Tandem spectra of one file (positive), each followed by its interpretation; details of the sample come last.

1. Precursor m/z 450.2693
strong (>30%): 415.233 [C21H35O8+ (loss of H2O + NH3)] 245.138 [C12H21O5+] 227.128 [C12H19O4+] 189.112 [C9H17O4+] 125.096 [C8H13O+] 97.102 [C7H13+]
medium (5-30%): 397.223 [C21H33O7+ (loss of 2 H2O + NH3)] 171.102 [C9H15O3+] 153.091 [C9H13O2+] 135.080 [C9H11O+] 107.086 [C8H11+] 83.086 [C6H11+]
weak (<5%): 450.265 143.107 109.101 93.070 81.071 79.055 [C6H7+]
What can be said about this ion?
Tentative composition C21H40NO9+. tR 8.0 min.

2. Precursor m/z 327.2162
strong (>30%): 291.195 [C18H27O3+ (loss of 2 H2O)] 273.185 [C18H25O2+ (loss of 3 H2O)] 263.200 [C17H27O2+ (loss of CH2O2 + H2O)] 245.190 [C17H25O+ (loss of CH6O4)] 209.154 [C13H21O2+] 187.148 137.096 135.117 [C10H15+] 123.117 [C9H15+] 123.081 121.101 119.086 [C9H11+] 115.076 [C6H11O2+] 109.101 [C8H13+] 109.065 [C7H9O+] 107.086 [C8H11+] 97.065 [C6H9O+] 95.086 [C7H11+]
Which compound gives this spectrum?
The ion is C18H31O5+. tR 8.1 min.

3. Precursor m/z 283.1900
strong (>30%): 265.180 [C16H25O3+ (loss of H2O)] 247.169 [C16H23O2+ (loss of 2 H2O)] 219.174 [C15H23O+ (loss of CH2O2 + H2O)] 159.117 155.107 [C9H15O2+] 137.096 125.096 [C8H13O+] 123.117 [C9H15+] 123.081 121.101 119.086 [C9H11+] 115.076 [C6H11O2+] 111.081 [C7H11O+] 109.101 [C8H13+] 107.086 [C8H11+] 97.065 [C6H9O+] 95.086 [C7H11+] 81.070 [C6H9+]
Identity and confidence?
The ion is C16H27O4+. tR 8.1 min.

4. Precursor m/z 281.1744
strong (>30%): 263.164 [C16H23O3+ (loss of H2O)] 245.153 [C16H21O2+ (loss of 2 H2O)] 137.096 123.081 121.101 109.101 [C8H13+] 107.086 [C8H11+] 95.086 [C7H11+]
medium (5-30%): 281.174 [C16H25O4+ precursor] 235.169 [C15H23O2+ (loss of CH2O2)] 163.111 [C11H15O+] 153.055 147.117 [C11H15+] 133.101 [C10H13+] 119.086 [C9H11+] 111.081 [C7H11O+] 109.065 [C7H9O+] 93.070 [C7H9+]
What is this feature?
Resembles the [M+H-H2O]+ spectrum of Dihydroartemisinin (CC1CCC2C(C)C(O)OC3OC4(C)CCC1C32OO4, m/z 267.1591); the precursor differs by +CH2. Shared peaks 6, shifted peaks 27. Ion formula C16H25O4+. The formula is firmer than the structure. tR 8.2 min.

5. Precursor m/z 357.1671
strong (>30%): 357.168 [C19H26NaO5+ precursor] 303.196 293.212 275.200 257.078 [C13H14NaO4+] 156.990 137.096 125.096 [C8H13O+] 123.081 121.101 119.086 [C9H11+] 115.076 [C6H11O2+] 109.102 [C8H13+] 109.065 [C7H9O+] 107.086 [C8H11+] 97.065 [C6H9O+] 95.086 [C7H11+] 83.086 [C6H11+]
Best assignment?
The ion is C19H26NaO5+. Another ion of the same compound would help confirm this. tR 8.2 min.

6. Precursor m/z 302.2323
strong (>30%): 203.179 [C15H23+ (loss of CH9NO4)] 161.132 [C12H17+] 109.101 [C8H13+] 106.087 95.086 [C7H11+] 88.076
medium (5-30%): 284.222 [C16H30NO3+ (loss of H2O)] 267.195 [C16H27O3+ (loss of H2O + NH3)] 261.146 249.185 [C16H25O2+ (loss of 2 H2O + NH3)] 189.112 [C9H17O4+] 179.143 133.101 [C10H13+] 125.096 [C8H13O+] 121.101 119.086 [C9H11+] 107.086 [C8H11+] 81.070 [C6H9+]
Which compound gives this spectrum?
The ion is C16H32NO4+. tR 8.2 min.

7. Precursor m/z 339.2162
strong (>30%): 123.081
medium (5-30%): 339.214 [C19H31O5+ precursor] 303.196 [C19H27O3+ (loss of 2 H2O)] 281.175 [C16H25O4+ (loss of C3H6O)] 183.102 [C10H15O3+] 163.112 [C11H15O+] 137.096 121.101 119.086 [C9H11+] 109.102 [C8H13+] 109.065 [C7H9O+] 107.086 [C8H11+] 97.065 [C6H9O+] 95.086 [C7H11+]
weak (<5%): 321.206 [C19H29O4+ (loss of H2O)] 159.117 [C12H15+] 133.101 [C10H13+] 111.081 [C7H11O+]
Which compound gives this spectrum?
The ion is C19H31O5+. tR 8.3 min.

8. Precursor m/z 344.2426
strong (>30%): 327.216 309.206 [C18H29O4+ (loss of H2O + NH3)] 291.195 [C18H27O3+ (loss of 2 H2O + NH3)] 273.185 [C18H25O2+ (loss of H9NO3)] 263.200 [C17H27O2+ (loss of CH7NO3)] 245.190 [C17H25O+ (loss of CH9NO4)] 153.091 [C9H13O2+] 135.117 [C10H15+] 121.101 109.101 [C8H13+] 95.086 [C7H11+]
medium (5-30%): 281.212 [C17H29O3+ (loss of CH5NO2)] 227.180 [C17H23+] 133.101 [C10H13+] 123.117 [C9H15+] 123.081 119.086 [C9H11+] 107.086 [C8H11+]
Which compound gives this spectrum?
Ion C18H34NO5+, likely [M+NH4]+ of C18H30O5; structure open. tR 8.3 min.

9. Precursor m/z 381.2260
strong (>30%): 363.215 177.127 [C12H17O+] 137.096 133.101 [C10H13+] 123.081 121.101 119.086 [C9H11+] 109.101 [C8H13+] 109.065 [C7H9O+] 107.086 [C8H11+] 105.070 [C8H9+] 97.065 [C6H9O+] 95.086 [C7H11+] 93.070 [C7H9+] 81.070 [C6H9+]
medium (5-30%): 319.224 159.117 [C12H15+] 79.055 [C6H7+]
Annotation?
The ion is C21H33O6+. tR 8.3 min.

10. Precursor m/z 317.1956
strong (>30%): 171.138 [C10H19O2+] 153.127 [C10H17O+] 147.065 [C6H11O4+] 135.117 [C10H15+] 129.055 [C6H9O3+] 111.044 [C6H7O2+] 101.060 [C5H9O2+]
medium (5-30%): 281.175 [C16H25O4+ (loss of 2 H2O)] 123.081 121.101 109.101 [C8H13+] 107.086 [C8H11+] 97.065 [C6H9O+] 95.086 [C7H11+] 93.070 [C7H9+] 83.086 [C6H11+] 83.050 [C5H7O+] 81.070 [C6H9+]
What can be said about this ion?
Ion C16H29O6+, likely [M+H]+ of C16H28O6; structure open. tR 8.5 min.

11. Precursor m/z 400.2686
strong (>30%): 365.233 [C21H33O5+ (loss of H2O + NH3)] 347.221 [C21H31O4+ (loss of 2 H2O + NH3)] 319.227 [C20H31O3+ (loss of CH7NO3)] 267.159 [C15H23O4+] 169.086 [C9H13O3+] 137.096 123.081 121.101 109.101 [C8H13+] 109.065 [C7H9O+] 97.065 [C6H9O+]
medium (5-30%): 337.236 329.210 301.215 179.106 [C11H15O2+] 139.075 [C8H11O2+] 107.086 [C8H11+] 95.086 [C7H11+]
What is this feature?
Ion C21H38NO6+, likely [M+NH4]+ of C21H34O6; structure open. tR 8.5 min.

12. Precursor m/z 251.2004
strong (>30%): 123.081 121.101 109.101 [C8H13+] 107.086 [C8H11+] 95.086 [C7H11+] 83.086 [C6H11+]
medium (5-30%): 251.201 [C16H27O2+ precursor] 233.153 191.143 [C13H19O+ (loss of C3H8O)] 175.148 [C13H19+ (loss of C3H8O2)] 159.117 149.132 [C11H17+] 135.117 [C10H15+] 133.101 [C10H13+] 123.117 [C9H15+] 123.044 [C7H7O2+] 119.086 [C9H11+] 81.070 [C6H9+]
What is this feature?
The ion is C16H27O2+. tR 8.5 min.

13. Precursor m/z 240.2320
strong (>30%): 240.232 [C15H30NO+ precursor]
medium (5-30%): 130.159 [C8H20N+] 111.044 95.086 [C7H11+]
weak (<5%): 222.155 183.174 [C12H23O+ (loss of C3H7N)] 128.143 [C8H18N+] 124.084 123.117 [C9H15+] 123.081 121.101 109.102 [C8H13+] 107.086 [C8H11+] 105.070 [C8H9+] 97.102 [C7H13+] 85.102 [C6H13+] 83.086 [C6H11+] 81.070 [C6H9+]
Identity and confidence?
The ion is C15H30NO+. tR 8.6 min.

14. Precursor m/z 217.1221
strong (>30%): 217.122 [C14H17O2+ precursor] 199.112 [C14H15O+ (loss of H2O)] 189.127 [C13H17O+ (loss of CO)] 171.117 [C13H15+ (loss of CH2O2)] 157.101 [C12H13+ (loss of C2H4O2)] 111.044 [C6H7O2+]
medium (5-30%): 175.112 [C12H15O+ (loss of C2H2O)] 173.132 [C13H17+ (loss of CO2)] 159.080 [C11H11O+ (loss of C3H6O)] 156.093 [C12H12+•] 147.117 [C11H15+ (loss of C3H2O2)] 142.078 133.101 [C10H13+ (loss of C4H4O2)] 133.065 [C9H9O+ (loss of C5H8O)] 131.086 [C10H11+ (loss of C4H6O2)] 119.086 [C9H11+ (loss of C5H6O2)] 83.050 [C5H7O+]
weak (<5%): 159.117 [C12H15+ (loss of C2H2O2)]
Which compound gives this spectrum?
The ion is C14H17O2+. tR 8.8 min.

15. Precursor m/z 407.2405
strong (>30%): 407.241 [C21H36NaO6+ precursor]
medium (5-30%): 389.232 [C21H34NaO5+ (loss of H2O)] 349.199 [C18H30NaO5+ (loss of C3H6O)] 347.182 [C18H28NaO5+ (loss of C3H8O)] 345.241 [C20H34NaO3+ (loss of CH2O3)] 319.223 123.081 121.101 109.065 [C7H9O+] 95.086 [C7H11+]
weak (<5%): 361.236 [C20H34NaO4+ (loss of CH2O2)] 137.095 133.101 [C10H13+] 119.086 [C9H11+] 109.102 [C8H13+] 107.086 [C8H11+] 97.065 [C6H9O+] 93.070 [C7H9+]
Annotation?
Ion C21H36NaO6+, likely [M+Na]+ of C21H36O6; structure open. tR 8.8 min.

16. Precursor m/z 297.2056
strong (>30%): 279.196 [C17H27O3+ (loss of H2O)] 261.185 [C17H25O2+ (loss of 2 H2O)] 175.148 [C13H19+] 159.117 [C12H15+] 145.101 [C11H13+] 137.096 135.117 [C10H15+] 133.101 [C10H13+] 125.096 [C8H13O+] 123.117 [C9H15+] 123.081 121.101 119.086 [C9H11+] 109.101 [C8H13+] 107.086 [C8H11+] 95.086 [C7H11+] 93.070 [C7H9+] 81.070 [C6H9+]
Best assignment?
The ion is C17H29O4+. tR 8.8 min.

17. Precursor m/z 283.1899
strong (>30%): 265.180 [C16H25O3+ (loss of H2O)] 247.169 [C16H23O2+ (loss of 2 H2O)] 237.185 [C15H25O2+ (loss of CH2O2)] 219.174 [C15H23O+ (loss of CH2O2 + H2O)] 137.096 135.117 [C10H15+] 123.117 [C9H15+] 123.081 121.101 119.086 [C9H11+] 111.081 [C7H11O+] 111.044 [C6H7O2+] 109.101 [C8H13+] 107.086 [C8H11+] 97.065 [C6H9O+] 95.086 [C7H11+] 93.070 [C7H9+] 81.070 [C6H9+]
Which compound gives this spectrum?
The ion is C16H27O4+. tR 8.8 min.

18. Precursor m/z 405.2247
strong (>30%): 405.226 [C21H34NaO6+ precursor]
medium (5-30%): 387.215 [C21H32NaO5+ (loss of H2O)] 317.208 [C18H30NaO3+ (loss of C3H4O3)] 261.146 [C14H22NaO3+] 203.104 [C11H16NaO2+] 123.081 121.101
weak (<5%): 345.168 [C18H26NaO5+ (loss of C3H8O)] 343.225 [C20H32NaO3+ (loss of CH2O3)] 137.096 133.101 [C10H13+] 109.102 [C8H13+] 109.065 [C7H9O+] 107.086 [C8H11+] 97.065 [C6H9O+] 95.086 [C7H11+] 93.071 [C7H9+] 81.070 [C6H9+]
Annotation?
Ion C21H34NaO6+, likely [M+Na]+ of C21H34O6; structure open. tR 8.9 min.

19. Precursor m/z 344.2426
strong (>30%): 309.205 291.195 [C18H27O3+ (loss of 2 H2O + NH3)] 263.200 [C17H27O2+ (loss of CH7NO3)] 113.060 [C6H9O2+]
medium (5-30%): 327.216 [C18H31O5+ (loss of NH3)] 281.210 273.185 [C18H25O2+ (loss of H9NO3)] 251.164 [C15H23O3+ (loss of C3H11NO2)] 245.190 [C17H25O+ (loss of CH9NO4)] 241.235 239.200 [C15H27O2+] 133.101 [C10H13+] 123.117 [C9H15+] 123.081 121.101 109.101 [C8H13+] 107.086 [C8H11+] 95.086 [C7H11+]
Which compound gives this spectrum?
Ion C18H34NO5+, likely [M+NH4]+ of C18H30O5; structure open. tR 8.9 min.

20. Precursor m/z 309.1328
strong (>30%): 149.023 [C8H5O3+]
medium (5-30%): 123.081 121.101 109.101 [C8H13+] 87.045 [C4H7O2+]
weak (<5%): 291.195 291.159 263.201 251.164 163.111 137.096 119.086 113.060 111.081 107.086 97.065 95.086 93.070
What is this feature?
Ion C16H21O6+, likely [M+H]+ of C16H20O6; structure open. Class: Benzene and substituted derivatives. tR 8.9 min.

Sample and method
Source given for the study: environmental samples
MS platform: Q Exactive
Preparation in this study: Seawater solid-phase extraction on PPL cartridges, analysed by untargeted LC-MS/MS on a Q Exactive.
Extract: PPL solid-phase extraction
Material: coastal sea water DOM
Dataset: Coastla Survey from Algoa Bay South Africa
